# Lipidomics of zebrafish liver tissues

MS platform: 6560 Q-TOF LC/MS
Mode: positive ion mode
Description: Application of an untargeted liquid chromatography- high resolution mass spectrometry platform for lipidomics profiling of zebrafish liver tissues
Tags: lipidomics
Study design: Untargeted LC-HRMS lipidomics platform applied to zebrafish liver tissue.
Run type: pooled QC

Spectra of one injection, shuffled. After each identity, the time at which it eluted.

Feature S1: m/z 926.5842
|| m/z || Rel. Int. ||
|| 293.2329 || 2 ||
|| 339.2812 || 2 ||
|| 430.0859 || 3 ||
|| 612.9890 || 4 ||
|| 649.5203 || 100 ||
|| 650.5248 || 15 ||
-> PI 40:7, C49H81O13P, [M+NH4]+; phosphatidylinositol by its class-specific fragments. RT 5.6 min.

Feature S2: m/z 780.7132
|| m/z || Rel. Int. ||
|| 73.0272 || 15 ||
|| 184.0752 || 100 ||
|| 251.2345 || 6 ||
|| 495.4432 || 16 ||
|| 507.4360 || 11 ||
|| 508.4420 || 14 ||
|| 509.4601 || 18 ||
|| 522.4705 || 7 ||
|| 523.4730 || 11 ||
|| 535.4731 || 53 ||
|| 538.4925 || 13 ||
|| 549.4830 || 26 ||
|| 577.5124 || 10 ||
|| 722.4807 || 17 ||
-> The ion is best explained as C48H94NO6+. RT 7.7 min.
Peak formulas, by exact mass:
- 73.0272 C3H5O2+
- 184.0752 C12H10NO+
- 495.4432 C31H59O4+
- 523.4730 C33H63O4+
- 535.4731 C34H63O4+

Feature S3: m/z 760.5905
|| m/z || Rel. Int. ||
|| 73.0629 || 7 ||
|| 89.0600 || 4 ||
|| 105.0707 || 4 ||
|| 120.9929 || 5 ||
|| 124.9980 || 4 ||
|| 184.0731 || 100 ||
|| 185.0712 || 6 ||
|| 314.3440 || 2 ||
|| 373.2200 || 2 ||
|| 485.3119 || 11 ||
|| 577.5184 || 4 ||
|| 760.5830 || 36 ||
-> [M+H]+ of PC 34:1, C42H82NO8P (rule-based lipid annotation). RT 9.0 min.
Peak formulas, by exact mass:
- 184.0731 C5H15NO4P+
- 760.5830 C42H83NO8P+ (precursor)

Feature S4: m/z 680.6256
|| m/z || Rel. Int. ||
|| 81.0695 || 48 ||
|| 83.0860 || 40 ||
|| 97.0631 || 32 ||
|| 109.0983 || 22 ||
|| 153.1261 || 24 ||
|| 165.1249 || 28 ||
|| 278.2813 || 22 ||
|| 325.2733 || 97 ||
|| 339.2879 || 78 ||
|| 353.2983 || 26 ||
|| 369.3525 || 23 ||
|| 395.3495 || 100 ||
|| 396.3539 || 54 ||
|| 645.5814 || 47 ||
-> Level 3: DG 39:2 | C42H78O5 | [M+NH4]+. RT 7.3 min.
Peak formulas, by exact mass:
- 81.0695 C6H9+
- 83.0860 C6H11+
- 325.2733 C20H37O3+
- 339.2879 C21H39O3+
- 369.3525 C27H45+
- 395.3495 C25H47O3+
- 645.5814 C42H77O4+

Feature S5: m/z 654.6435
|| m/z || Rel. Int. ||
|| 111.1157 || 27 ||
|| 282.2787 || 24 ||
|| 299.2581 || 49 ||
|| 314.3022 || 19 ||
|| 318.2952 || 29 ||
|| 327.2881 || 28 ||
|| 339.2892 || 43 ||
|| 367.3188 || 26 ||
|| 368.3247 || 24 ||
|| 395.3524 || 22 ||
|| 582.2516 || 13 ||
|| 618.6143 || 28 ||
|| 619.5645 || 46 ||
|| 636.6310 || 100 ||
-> Composition C41H84NO4+; not identified further. Estimated probability 0.95. RT 7.2 min.
Peak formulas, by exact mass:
- 111.1157 C8H15+
- 282.2787 C18H36NO+
- 299.2581 C18H35O3+
- 327.2881 C20H39O3+
- 339.2892 C21H39O3+
- 618.6143 C41H80NO2+
- 636.6310 C41H82NO3+

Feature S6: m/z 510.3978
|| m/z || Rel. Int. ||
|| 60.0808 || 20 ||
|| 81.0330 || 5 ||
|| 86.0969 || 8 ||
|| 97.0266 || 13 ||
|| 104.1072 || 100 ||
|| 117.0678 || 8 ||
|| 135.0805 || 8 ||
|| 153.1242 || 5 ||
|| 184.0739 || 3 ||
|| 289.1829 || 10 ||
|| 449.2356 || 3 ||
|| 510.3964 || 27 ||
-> Composition C26H57NO6P+; not identified further. Estimated probability 0.91. RT 4.4 min.
Peak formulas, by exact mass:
- 60.0808 C3H10N+
- 81.0330 C5H5O+
- 86.0969 C5H12N+
- 104.1072 C5H14NO+
- 135.0805 C9H11O+
- 510.3964 C26H57NO6P+ (precursor)

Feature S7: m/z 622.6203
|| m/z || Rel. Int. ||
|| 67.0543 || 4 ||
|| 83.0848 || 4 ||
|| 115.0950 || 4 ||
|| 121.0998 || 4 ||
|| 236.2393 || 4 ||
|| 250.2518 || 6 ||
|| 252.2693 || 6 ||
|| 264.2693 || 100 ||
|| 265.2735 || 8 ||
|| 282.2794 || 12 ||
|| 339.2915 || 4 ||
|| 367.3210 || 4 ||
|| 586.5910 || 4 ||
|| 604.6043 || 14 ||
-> Fragments are those of a ceramide. Mass fits Cer 18:1;O2/22:0, C40H79NO3, as [M+H]+. RT 7.2 min.
Peak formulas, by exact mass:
- 67.0543 C5H7+
- 250.2518 C17H32N+
- 252.2693 C17H34N+
- 264.2693 C18H34N+
- 282.2794 C18H36NO+
- 367.3210 C23H43O3+
- 586.5910 C40H76NO+
- 604.6043 C40H78NO2+

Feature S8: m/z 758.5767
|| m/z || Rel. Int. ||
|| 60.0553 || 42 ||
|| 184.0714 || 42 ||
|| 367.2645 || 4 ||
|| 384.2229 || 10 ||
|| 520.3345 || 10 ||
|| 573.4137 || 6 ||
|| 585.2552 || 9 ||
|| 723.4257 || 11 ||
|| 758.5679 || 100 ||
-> PC 34:2, C42H80NO8P, [M+H]+; phosphatidylcholine by its class-specific fragments. RT 8.7 min.
Peak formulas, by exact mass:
- 367.2645 C25H35O2+
- 758.5679 C42H81NO8P+ (precursor)

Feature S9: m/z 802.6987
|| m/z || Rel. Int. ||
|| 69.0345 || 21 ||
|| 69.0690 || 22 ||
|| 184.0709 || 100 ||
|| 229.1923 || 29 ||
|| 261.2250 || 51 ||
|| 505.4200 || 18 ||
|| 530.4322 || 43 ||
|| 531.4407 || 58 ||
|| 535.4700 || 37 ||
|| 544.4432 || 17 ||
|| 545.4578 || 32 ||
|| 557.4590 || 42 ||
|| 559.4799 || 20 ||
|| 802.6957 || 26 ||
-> [M+NH4]+ of TG 47:4, C50H88O6 (rule-based lipid annotation). RT 7.5 min.
Peak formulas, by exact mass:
- 69.0690 C5H9+
- 530.4322 C34H58O4+•
- 531.4407 C34H59O4+
- 535.4700 C34H63O4+
- 545.4578 C35H61O4+
- 557.4590 C36H61O4+
- 802.6957 C50H92NO6+ (precursor)

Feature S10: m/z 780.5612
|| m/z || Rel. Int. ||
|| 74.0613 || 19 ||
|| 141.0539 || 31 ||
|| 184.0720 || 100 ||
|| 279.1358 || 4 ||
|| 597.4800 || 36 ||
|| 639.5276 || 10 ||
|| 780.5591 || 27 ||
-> PC 36:5, C44H78NO8P, [M+H]+; phosphatidylcholine by its class-specific fragments. RT 8.4 min.
Peak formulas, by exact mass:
- 141.0539 C7H9O3+
- 184.0720 C5H15NO4P+
- 780.5591 C44H79NO8P+ (precursor)

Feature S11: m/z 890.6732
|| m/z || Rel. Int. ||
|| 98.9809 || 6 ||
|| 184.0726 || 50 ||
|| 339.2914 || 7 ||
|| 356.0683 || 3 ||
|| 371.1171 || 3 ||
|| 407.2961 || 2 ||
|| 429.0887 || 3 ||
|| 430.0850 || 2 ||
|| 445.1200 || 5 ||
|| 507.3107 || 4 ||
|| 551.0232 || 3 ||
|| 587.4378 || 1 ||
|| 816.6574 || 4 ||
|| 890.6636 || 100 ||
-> phosphatidylcholine; PC 44:6; C52H92NO8P; [M+H]+. RT 6.9 min.
Peak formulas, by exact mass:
- 184.0726 C5H15NO4P+
- 339.2914 C24H37N+•
- 816.6574 C50H91NO5P+
- 890.6636 C52H93NO8P+ (precursor)

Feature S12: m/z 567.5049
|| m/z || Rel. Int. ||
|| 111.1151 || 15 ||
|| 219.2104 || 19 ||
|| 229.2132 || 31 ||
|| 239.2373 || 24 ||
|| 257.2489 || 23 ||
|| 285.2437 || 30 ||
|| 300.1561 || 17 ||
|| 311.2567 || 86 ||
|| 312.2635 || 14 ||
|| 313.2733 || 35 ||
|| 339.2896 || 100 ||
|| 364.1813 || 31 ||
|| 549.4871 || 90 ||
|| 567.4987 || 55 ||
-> C35H67O5+; most likely C35H66O5 as [M+H]+. No structure assigned. Estimated probability 1.00. RT 6.7 min.
Peak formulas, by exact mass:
- 219.2104 C16H27+
- 239.2373 C16H31O+
- 257.2489 C16H33O2+
- 285.2437 C17H33O3+
- 311.2567 C19H35O3+
- 313.2733 C19H37O3+
- 339.2896 C21H39O3+
- 549.4871 C35H65O4+
- 567.4987 C35H67O5+ (precursor)

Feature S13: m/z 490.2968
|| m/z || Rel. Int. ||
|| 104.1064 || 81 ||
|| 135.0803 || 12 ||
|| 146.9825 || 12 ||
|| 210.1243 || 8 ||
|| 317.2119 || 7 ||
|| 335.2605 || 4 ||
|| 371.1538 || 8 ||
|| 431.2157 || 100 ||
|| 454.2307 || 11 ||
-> Lipid LPC 14:0 (C22H46NO7P, [M+Na]+); chains and positions are not fixed. Estimated probability 0.95. RT 3.3 min.
Peak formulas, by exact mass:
- 104.1064 C5H14NO+
- 135.0803 C9H11O+
- 146.9825 C2H5NaO4P+
- 317.2119 C20H29O3+
- 431.2157 C19H37NaO7P+

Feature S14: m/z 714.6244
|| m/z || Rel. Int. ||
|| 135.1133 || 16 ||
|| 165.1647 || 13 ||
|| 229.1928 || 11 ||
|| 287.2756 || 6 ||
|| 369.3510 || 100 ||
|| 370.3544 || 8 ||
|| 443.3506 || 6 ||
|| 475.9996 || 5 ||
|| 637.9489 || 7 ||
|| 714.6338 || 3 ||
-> Fragments are those of a cholesteryl ester. Mass fits CE 22:6, C49H76O2, as [M+NH4]+. RT 7.9 min.
Peak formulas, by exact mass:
- 369.3510 C27H45+

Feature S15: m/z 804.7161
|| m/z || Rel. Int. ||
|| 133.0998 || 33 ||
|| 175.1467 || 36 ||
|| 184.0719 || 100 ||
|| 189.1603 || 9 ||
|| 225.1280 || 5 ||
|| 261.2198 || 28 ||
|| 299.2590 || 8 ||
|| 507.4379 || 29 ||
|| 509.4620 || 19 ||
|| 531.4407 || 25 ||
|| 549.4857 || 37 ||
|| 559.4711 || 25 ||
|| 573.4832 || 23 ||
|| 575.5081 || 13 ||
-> [M+NH4]+ of TG 47:3, C50H90O6 (rule-based lipid annotation). RT 7.7 min.
Peak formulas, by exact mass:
- 225.1280 C16H17O+
- 261.2198 C18H29O+
- 299.2590 C18H35O3+
- 507.4379 C32H59O4+
- 531.4407 C34H59O4+
- 549.4857 C35H65O4+
- 559.4711 C36H63O4+
- 573.4832 C37H65O4+

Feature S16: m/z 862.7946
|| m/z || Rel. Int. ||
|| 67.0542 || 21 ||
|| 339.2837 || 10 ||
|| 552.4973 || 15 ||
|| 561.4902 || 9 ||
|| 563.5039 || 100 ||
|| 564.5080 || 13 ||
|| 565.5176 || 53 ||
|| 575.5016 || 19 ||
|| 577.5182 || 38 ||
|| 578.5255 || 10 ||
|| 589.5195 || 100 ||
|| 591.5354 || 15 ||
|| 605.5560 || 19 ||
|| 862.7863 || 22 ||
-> triacylglycerol; TG 51:2; C54H100O6; [M+NH4]+. RT 8.0 min.
Peak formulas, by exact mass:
- 67.0542 C5H7+
- 552.4973 C34H66NO4+
- 561.4902 C36H65O4+
- 563.5039 C36H67O4+
- 565.5176 C36H69O4+
- 575.5016 C37H67O4+
- 577.5182 C37H69O4+
- 589.5195 C38H69O4+
- 591.5354 C38H71O4+
- 862.7863 C54H104NO6+ (precursor)

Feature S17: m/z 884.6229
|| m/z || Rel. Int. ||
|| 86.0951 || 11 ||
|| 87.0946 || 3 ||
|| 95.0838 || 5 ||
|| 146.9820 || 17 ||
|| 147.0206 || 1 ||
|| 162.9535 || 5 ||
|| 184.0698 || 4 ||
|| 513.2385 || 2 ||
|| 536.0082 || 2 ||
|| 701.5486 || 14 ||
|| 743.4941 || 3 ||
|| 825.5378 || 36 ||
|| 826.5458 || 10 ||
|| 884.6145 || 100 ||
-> C50H88NNaO8P+; most likely C50H88NO8P as [M+Na]+. No structure assigned. Estimated probability 0.93. RT 6.7 min.
Peak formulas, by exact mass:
- 146.9820 C2H5NaO4P+
- 513.2385 C27H39NaO6P+
- 743.4941 C42H73NaO7P+
- 825.5378 C47H79NaO8P+
- 826.5458 C47H80NaO8P+•
- 884.6145 C50H88NNaO8P+ (precursor)

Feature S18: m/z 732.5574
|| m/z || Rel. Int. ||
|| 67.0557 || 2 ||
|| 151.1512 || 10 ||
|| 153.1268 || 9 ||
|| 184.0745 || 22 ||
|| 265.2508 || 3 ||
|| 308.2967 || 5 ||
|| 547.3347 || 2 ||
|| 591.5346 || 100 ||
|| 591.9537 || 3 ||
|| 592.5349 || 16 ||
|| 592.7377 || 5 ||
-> Composition C40H79NO8P+; not identified further. Estimated probability 1.00. RT 6.7 min.
Peak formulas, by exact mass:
- 153.1268 C10H17O+
- 184.0745 C12H10NO+
- 591.5346 C38H71O4+

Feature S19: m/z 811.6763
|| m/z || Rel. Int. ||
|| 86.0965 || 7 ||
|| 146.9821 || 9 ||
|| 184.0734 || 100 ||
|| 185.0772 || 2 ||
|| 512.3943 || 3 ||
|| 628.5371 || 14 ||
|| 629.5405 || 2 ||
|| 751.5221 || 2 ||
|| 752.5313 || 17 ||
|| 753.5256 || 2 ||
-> Lipid SM 42:3;O2 (C47H91N2O6P, [M+H]+); chains and positions are not fixed. Estimated probability 0.97. RT 6.9 min.
Peak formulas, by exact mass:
- 86.0965 C5H12N+
- 184.0734 C5H15NO4P+

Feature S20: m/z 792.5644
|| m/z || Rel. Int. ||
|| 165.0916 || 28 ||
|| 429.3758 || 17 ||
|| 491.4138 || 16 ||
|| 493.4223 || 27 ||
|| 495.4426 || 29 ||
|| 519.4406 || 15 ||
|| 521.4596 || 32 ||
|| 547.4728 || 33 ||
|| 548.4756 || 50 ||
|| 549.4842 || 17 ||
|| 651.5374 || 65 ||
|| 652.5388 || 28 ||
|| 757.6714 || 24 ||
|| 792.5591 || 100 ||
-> Fragments are those of a phosphatidylethanolamine. Mass fits PE 40:6, C45H78NO8P, as [M+H]+. Only the total of carbons and double bonds is known. RT 7.6 min.
Peak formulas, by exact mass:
- 165.0916 C10H13O2+
- 491.4138 C34H53NO+•
- 493.4223 C31H57O4+
- 519.4406 C33H59O4+
- 547.4728 C35H63O4+
- 548.4756 C35H64O4+•
- 549.4842 C35H65O4+
- 651.5374 C43H71O4+
- 792.5591 C45H79NO8P+ (precursor)

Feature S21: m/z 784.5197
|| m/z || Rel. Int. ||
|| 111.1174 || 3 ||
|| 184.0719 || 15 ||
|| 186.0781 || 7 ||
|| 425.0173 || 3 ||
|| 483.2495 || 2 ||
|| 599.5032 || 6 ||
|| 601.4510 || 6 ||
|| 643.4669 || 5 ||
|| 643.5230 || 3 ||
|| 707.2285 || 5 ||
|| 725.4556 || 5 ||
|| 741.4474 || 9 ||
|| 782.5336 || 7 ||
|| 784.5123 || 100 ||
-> Level 3: PS 36:4 | C42H74NO10P | [M+H]+. RT 5.9 min.
Peak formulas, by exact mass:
- 111.1174 C8H15+
- 483.2495 C25H40O7P+
- 599.5032 C39H67O4+
- 643.4669 C36H68O7P+
- 643.5230 C41H72O3P+
- 784.5123 C42H75NO10P+ (precursor)

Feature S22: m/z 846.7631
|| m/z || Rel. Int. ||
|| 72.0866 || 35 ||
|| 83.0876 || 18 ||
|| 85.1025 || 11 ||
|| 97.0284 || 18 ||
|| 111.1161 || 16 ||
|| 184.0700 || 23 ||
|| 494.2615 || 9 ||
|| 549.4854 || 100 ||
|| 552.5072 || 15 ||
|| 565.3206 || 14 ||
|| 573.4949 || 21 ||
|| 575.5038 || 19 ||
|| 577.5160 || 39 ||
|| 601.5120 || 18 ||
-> Composition C53H100NO6+; not identified further. Estimated probability 1.00. RT 9.8 min.
Peak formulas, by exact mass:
- 97.0284 C5H5O2+
- 111.1161 C8H15+
- 549.4854 C35H65O4+
- 575.5038 C37H67O4+
- 577.5160 C37H69O4+

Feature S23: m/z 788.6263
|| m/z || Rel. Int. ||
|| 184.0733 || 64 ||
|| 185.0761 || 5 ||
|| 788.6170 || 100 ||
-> phosphatidylcholine; PC 36:1; C44H86NO8P; [M+H]+. RT 7.0 min.
Peak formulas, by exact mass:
- 184.0733 C5H15NO4P+
- 788.6170 C44H87NO8P+ (precursor)

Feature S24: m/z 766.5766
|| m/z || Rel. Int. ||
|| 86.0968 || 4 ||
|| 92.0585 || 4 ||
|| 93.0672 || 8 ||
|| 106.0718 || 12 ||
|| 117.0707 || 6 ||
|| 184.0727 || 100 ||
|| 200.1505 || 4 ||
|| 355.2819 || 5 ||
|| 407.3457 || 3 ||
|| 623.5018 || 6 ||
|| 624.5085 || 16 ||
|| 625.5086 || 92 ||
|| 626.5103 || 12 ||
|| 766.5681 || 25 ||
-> [M+H]+ of PC O-36:5, C44H80NO7P (rule-based lipid annotation). RT 6.2 min.
Peak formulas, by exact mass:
- 86.0968 C5H12N+
- 117.0707 C9H9+
- 184.0727 C5H15NO4P+
- 355.2819 C21H39O4+
- 624.5085 C37H71NO4P+
- 766.5681 C44H81NO7P+ (precursor)

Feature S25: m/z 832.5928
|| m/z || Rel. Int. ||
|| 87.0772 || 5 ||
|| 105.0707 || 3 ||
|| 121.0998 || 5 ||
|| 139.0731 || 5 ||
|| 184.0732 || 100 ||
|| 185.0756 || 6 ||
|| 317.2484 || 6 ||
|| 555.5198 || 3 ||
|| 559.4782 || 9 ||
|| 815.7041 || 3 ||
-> Lipid: PC 40:7 (C48H82NO8P, [M+H]+). RT 9.5 min.
Peak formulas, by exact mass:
- 184.0732 C5H15NO4P+
- 317.2484 C21H33O2+

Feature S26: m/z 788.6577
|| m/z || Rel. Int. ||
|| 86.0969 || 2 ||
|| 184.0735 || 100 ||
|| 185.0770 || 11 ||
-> C45H91NO7P+; most likely C45H90NO7P as [M+H]+. No structure assigned. Estimated probability 0.99. RT 7.0 min.
Peak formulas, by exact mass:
- 184.0735 C5H15NO4P+

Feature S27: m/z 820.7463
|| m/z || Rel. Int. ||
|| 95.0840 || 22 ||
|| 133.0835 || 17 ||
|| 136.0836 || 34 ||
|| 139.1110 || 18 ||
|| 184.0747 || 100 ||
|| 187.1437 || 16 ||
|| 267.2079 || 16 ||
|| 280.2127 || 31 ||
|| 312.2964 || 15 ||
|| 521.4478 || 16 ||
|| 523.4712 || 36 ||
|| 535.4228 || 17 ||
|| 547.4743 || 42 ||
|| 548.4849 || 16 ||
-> Level 4: C51H98NO6+. RT 8.4 min.
Peak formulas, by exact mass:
- 139.1110 C9H15O+
- 184.0747 C12H10NO+
- 280.2127 C13H30NO5+
- 523.4712 C33H63O4+
- 535.4228 C32H57NO5+•
- 547.4743 C35H63O4+
- 548.4849 C31H66NO6+

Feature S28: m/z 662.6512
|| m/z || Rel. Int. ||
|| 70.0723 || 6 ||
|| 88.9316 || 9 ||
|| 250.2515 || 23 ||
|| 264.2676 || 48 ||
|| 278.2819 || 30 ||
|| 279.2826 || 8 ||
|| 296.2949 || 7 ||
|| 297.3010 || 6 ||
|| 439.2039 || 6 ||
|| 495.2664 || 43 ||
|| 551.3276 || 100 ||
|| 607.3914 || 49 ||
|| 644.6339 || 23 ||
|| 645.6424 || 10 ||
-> [M+H]+ of Cer 43:2;O2, C43H83NO3 (rule-based lipid annotation). RT 7.3 min.
Peak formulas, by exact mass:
- 250.2515 C17H32N+
- 264.2676 C18H34N+
- 296.2949 C19H38NO+
- 644.6339 C43H82NO2+

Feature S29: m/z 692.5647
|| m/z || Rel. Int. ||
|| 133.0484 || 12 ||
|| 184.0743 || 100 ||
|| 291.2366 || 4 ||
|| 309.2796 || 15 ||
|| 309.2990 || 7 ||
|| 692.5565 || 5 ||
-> Level 3: PC O-30:0 | C38H78NO7P | [M+H]+. RT 6.4 min.
Peak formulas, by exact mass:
- 133.0484 C5H9O4+
- 309.2796 C20H37O2+
- 692.5565 C38H79NO7P+ (precursor)
